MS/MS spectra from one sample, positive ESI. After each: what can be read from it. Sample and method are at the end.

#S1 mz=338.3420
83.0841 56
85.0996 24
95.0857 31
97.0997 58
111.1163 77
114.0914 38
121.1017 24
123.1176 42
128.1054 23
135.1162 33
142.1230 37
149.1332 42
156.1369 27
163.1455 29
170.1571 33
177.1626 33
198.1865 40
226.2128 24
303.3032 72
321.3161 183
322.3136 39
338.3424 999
Likely formula C22H43NO ([M+H]+, ion C22H44NO+). Class: Fatty Acyls. (p = 0.97). Elutes at 6.0 min.
Assigned peaks: 83.0841: C6H11+; 85.0996: C6H13+; 95.0857: C7H11+; 97.0997: C7H13+; 111.1163: C8H15+; 114.0914: C6H12NO+; 121.1017: C9H13+; 123.1176: C9H15+; 128.1054: C7H14NO+; 135.1162: C10H15+; 142.1230: C8H16NO+; 149.1332: C11H17+; 156.1369: C9H18NO+; 177.1626: C13H21+; 303.3032: C22H39+ loss of H2O + NH3; 321.3161: C22H41O+ loss of NH3; 338.3424: precursor

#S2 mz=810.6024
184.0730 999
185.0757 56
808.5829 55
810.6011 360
phosphatidylcholine; PC 38:4; C46H84NO8P; [M+H]+. Elutes at 6.0 min.

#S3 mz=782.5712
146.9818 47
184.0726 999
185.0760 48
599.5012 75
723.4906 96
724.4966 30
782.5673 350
The ion is C42H82NNaO8P+. Class: Glycerophospholipids. (p = 0.97). Elutes at 6.1 min.
Assigned peaks: 146.9818: C2H5NaO4P+; 723.4906: C39H73NaO8P+ loss of C3H9N; 782.5673: precursor

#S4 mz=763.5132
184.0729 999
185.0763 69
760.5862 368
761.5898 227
Unassigned. Elutes at 6.3 min.

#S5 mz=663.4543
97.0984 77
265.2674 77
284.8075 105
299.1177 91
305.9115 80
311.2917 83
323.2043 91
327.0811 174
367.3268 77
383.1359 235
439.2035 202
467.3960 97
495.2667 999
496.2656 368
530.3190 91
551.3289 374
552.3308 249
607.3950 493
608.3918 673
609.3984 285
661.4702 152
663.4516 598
[M+H]+ of C42H63O4P. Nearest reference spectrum Tris(2,4-di-tert-butylphenyl)phosphate, C(C)(C)(C)c1cc(C(C)(C)C)ccc1OP(=O)(Oc1ccc(C(C)(C)C)cc1C(C)(C)C)Oc1ccc(C(C)(C)C)cc1C(C)(C)C; the fit is partial, so an isomer is as likely. (Organic phosphoric acids and derivatives). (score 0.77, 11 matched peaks). Elutes at 6.3 min.
Assigned peaks: 383.1359: C22H24O4P+; 439.2035: C26H32O4P+; 495.2667: C30H40O4P+; 551.3289: C34H48O4P+; 609.3984: C38H58O4P+ loss of C4H6; 663.4516: precursor

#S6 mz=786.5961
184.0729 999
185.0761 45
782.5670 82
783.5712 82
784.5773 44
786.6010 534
Fragments are those of a phosphatidylcholine. Mass fits PC 36:2, C44H84NO8P, as [M+H]+. Elutes at 6.4 min.
Assigned peaks: 184.0729: C5H15NO4P+; 786.6010: precursor

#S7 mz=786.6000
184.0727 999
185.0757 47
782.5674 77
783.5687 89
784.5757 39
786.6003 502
Level 3: PC 36:2 | C44H84NO8P | [M+H]+. Elutes at 6.4 min.
Assigned peaks: 184.0727: C5H15NO4P+; 786.6003: precursor

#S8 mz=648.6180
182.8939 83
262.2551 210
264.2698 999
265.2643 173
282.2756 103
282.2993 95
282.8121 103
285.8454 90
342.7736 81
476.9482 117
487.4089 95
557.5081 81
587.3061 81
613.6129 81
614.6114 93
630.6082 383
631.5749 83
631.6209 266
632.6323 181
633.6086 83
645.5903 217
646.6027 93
Not annotated. Elutes at 6.5 min.

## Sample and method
Source: Homo sapiens
MS platform: maXis
Dataset: DrugMetabolism
